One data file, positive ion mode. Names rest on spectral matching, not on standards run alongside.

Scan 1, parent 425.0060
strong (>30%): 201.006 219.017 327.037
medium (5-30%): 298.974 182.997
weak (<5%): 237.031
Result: No confident match or formula. It comes off at 3.2 min.

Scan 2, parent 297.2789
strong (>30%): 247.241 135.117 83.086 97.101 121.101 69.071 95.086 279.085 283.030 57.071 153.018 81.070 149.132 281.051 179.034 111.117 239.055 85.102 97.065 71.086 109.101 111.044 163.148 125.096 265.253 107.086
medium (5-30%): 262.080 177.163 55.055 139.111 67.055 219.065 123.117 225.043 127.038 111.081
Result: Ion formula C19H37O2+; adduct and structure open. Class: Fatty Acyls. It comes off at 2.4 min.
Annotated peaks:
55.055: C4H7+
57.071: C4H9+
67.055: C5H7+
69.071: C5H9+
71.086: C5H11+
81.070: C6H9+
83.086: C6H11+
85.102: C6H13+
95.086: C7H11+
97.065: C6H9O+
97.101: C7H13+
107.086: C8H11+
109.101: C8H13+
111.081: C7H11O+
111.117: C8H15+
121.101: C9H13+
123.117: C9H15+
125.096: C8H13O+
135.117: C10H15+
139.111: C9H15O+
149.132: C11H17+
163.148: C12H19+
247.241: C18H31+ (CH6O2 lost)
265.253: C18H33O+ (CH4O lost)

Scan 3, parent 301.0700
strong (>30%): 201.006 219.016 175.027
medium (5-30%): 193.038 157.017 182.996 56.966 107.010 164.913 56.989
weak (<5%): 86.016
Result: Unknown. It comes off at 3.0 min.

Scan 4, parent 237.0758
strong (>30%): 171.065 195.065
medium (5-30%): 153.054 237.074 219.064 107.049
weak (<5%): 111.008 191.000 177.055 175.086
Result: Likely formula C12H12O5 ([M+H]+, ion C12H13O5+). It comes off at 2.7 min.
Annotated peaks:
107.049: C7H7O+
111.008: C5H3O3+
153.054: C8H9O3+ (C4H4O2 lost)
171.065: C8H11O4+ (C4H2O lost)
195.065: C10H11O4+ (C2H2O lost)
219.064: C12H11O4+ (H2O lost)
237.074: C12H13O5+ (precursor)

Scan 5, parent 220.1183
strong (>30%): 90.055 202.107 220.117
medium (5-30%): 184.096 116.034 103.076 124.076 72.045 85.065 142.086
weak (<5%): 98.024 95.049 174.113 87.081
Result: pantothenic acid, C9H17NO5, [M+H]+, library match (level 2). SMILES CC(C)(CO)C(O)C(=O)NCCC(=O)O. Belongs to Organic oxygen compounds > Organooxygen compounds. It comes off at 2.3 min.
Annotated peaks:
72.045: C3H6NO+
85.065: C5H9O+
87.081: C5H11O+
90.055: C3H8NO2+
95.049: C6H7O+
98.024: C4H4NO2+
103.076: C5H11O2+
116.034: C4H6NO3+
124.076: C7H10NO+ (C2H8O4 lost)
142.086: C7H12NO2+ (C2H6O3 lost)
174.113: C8H16NO3+ (CH2O2 lost)
184.096: C9H14NO3+ (2 H2O lost)
202.107: C9H16NO4+ (H2O lost)
220.117: C9H18NO5+ (precursor)

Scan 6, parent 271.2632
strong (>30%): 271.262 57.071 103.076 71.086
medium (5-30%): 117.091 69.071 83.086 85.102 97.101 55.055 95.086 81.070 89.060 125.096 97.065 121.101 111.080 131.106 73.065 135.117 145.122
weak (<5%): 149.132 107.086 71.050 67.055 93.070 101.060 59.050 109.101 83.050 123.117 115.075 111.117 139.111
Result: Likely formula C17H34O2 ([M+H]+, ion C17H35O2+). Class: Fatty Acyls. It comes off at 2.3 min.
Annotated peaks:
55.055: C4H7+
57.071: C4H9+
59.050: C3H7O+
67.055: C5H7+
69.071: C5H9+
71.050: C4H7O+
71.086: C5H11+
73.065: C4H9O+
81.070: C6H9+
83.050: C5H7O+
83.086: C6H11+
85.102: C6H13+
93.070: C7H9+
95.086: C7H11+
97.065: C6H9O+
97.101: C7H13+
101.060: C5H9O2+
103.076: C5H11O2+
107.086: C8H11+
109.101: C8H13+
111.080: C7H11O+
117.091: C6H13O2+
121.101: C9H13+
125.096: C8H13O+
131.106: C7H15O2+
135.117: C10H15+
145.122: C8H17O2+
149.132: C11H17+
271.262: C17H35O2+ (precursor)
Structure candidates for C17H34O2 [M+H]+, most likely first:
Methyl hexadecanoate, CCCCCCCCCCCCCCCC(=O)OC (38%)
none of these (62%)

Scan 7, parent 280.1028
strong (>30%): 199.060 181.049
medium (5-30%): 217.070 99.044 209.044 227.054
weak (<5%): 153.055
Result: Likely formula C10H14O8 ([M+NH4]+, ion C10H18NO8+). It comes off at 2.8 min.
Annotated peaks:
99.044: C5H7O2+
181.049: C9H9O4+ (CH9NO4 lost)
199.060: C9H11O5+ (CH7NO3 lost)
209.044: C10H9O5+ (H9NO3 lost)
217.070: C9H13O6+ (CH5NO2 lost)
227.054: C10H11O6+ (2 H2O + NH3 lost)

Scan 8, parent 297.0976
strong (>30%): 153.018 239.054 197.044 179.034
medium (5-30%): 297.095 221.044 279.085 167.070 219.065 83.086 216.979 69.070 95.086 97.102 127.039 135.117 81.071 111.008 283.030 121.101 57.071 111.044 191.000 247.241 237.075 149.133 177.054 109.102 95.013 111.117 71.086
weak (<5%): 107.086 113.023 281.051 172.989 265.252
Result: Formula only (level 4): ion C14H17O7+; adduct uncertain. It comes off at 2.1 min.
Annotated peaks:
57.071: C4H9+
69.070: C5H9+
71.086: C5H11+
81.071: C6H9+
83.086: C6H11+
95.013: C5H3O2+
95.086: C7H11+
97.102: C7H13+
109.102: C8H13+
111.008: C5H3O3+
111.044: C6H7O2+
121.101: C9H13+
127.039: C6H7O3+
135.117: C10H15+
153.018: C7H5O4+
167.070: C9H11O3+
177.054: C10H9O3+
179.034: C9H7O4+
197.044: C9H9O5+
219.065: C12H11O4+ (C2H6O3 lost)
221.044: C11H9O5+ (C3H8O2 lost)
237.075: C12H13O5+ (C2H4O2 lost)
239.054: C11H11O6+ (C3H6O lost)
279.085: C14H15O6+ (H2O lost)
297.095: C14H17O7+ (precursor)

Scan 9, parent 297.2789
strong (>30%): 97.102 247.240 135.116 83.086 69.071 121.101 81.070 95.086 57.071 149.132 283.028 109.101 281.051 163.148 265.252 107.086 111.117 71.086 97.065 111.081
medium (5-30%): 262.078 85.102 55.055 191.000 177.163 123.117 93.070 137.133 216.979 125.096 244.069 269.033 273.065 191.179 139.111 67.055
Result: Ion formula C19H37O2+; adduct and structure open. Class: Fatty Acyls. It comes off at 2.9 min.
Annotated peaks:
55.055: C4H7+
57.071: C4H9+
69.071: C5H9+
71.086: C5H11+
81.070: C6H9+
83.086: C6H11+
85.102: C6H13+
93.070: C7H9+
95.086: C7H11+
97.065: C6H9O+
97.102: C7H13+
107.086: C8H11+
109.101: C8H13+
111.081: C7H11O+
111.117: C8H15+
121.101: C9H13+
123.117: C9H15+
125.096: C8H13O+
135.116: C10H15+
137.133: C10H17+
139.111: C9H15O+
149.132: C11H17+
163.148: C12H19+
247.240: C18H31+ (CH6O2 lost)
265.252: C18H33O+ (CH4O lost)

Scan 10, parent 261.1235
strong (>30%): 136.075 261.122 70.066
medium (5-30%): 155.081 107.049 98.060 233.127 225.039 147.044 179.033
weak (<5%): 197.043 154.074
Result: [M+H]+ of cyclo(tyrosyl-prolyl) (C14H16N2O3); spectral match. O=C1C(Cc2ccc(O)cc2)N=C(O)C2CCCN12. Class: Organic acids and derivatives / Carboxylic acids and derivatives. It comes off at 2.6 min.
Annotated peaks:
70.066: C4H8N+ pyrrolinium (proline/pyrrolidine immonium)
98.060: C5H8NO+
107.049: C7H7O+ hydroxybenzyl
136.075: C8H10NO+ tyrosine immonium
147.044: C9H7O2+
155.081: C7H11N2O2+
233.127: C13H17N2O2+ (CO lost)
261.122: C14H17N2O3+ (precursor)

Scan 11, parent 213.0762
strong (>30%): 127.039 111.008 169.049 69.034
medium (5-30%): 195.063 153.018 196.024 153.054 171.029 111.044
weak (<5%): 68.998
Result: Likely formula C10H12O5 ([M+H]+, ion C10H13O5+). It comes off at 2.2 min.
Annotated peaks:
69.034: C4H5O+
111.008: C5H3O3+
111.044: C6H7O2+
127.039: C6H7O3+ (C4H6O2 lost)
153.018: C7H5O4+ (C3H8O lost)
153.054: C8H9O3+ (C2H4O2 lost)
169.049: C8H9O4+ (C2H4O lost)
171.029: C7H7O5+ (C3H6 lost)
Structure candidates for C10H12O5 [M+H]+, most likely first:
CC(O)CC(=O)Cc1cc(O)cc(=O)o1 (in silico) (14%)
none of these (86%)

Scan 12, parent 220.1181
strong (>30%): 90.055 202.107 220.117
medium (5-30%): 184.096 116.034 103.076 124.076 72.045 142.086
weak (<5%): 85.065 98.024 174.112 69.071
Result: [M+H]+ of pantothenic acid (C9H17NO5); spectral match. CC(C)(CO)C(O)C(=O)NCCC(=O)O. Compound class: Organooxygen compounds. It comes off at 3.0 min.
Annotated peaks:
69.071: C5H9+
72.045: C3H6NO+
85.065: C5H9O+
90.055: C3H8NO2+
98.024: C4H4NO2+
103.076: C5H11O2+
116.034: C4H6NO3+
124.076: C7H10NO+ (C2H8O4 lost)
142.086: C7H12NO2+ (C2H6O3 lost)
174.112: C8H16NO3+ (CH2O2 lost)
184.096: C9H14NO3+ (2 H2O lost)
202.107: C9H16NO4+ (H2O lost)
220.117: C9H18NO5+ (precursor)

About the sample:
Sample origin: Streptomyces coelicolor
Acquired on: Diones UltiMate 3000
Preparation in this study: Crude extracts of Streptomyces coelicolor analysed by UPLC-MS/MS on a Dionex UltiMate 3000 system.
Data set: Streptomyces data August 2019
Tags: Streptomyces
Repository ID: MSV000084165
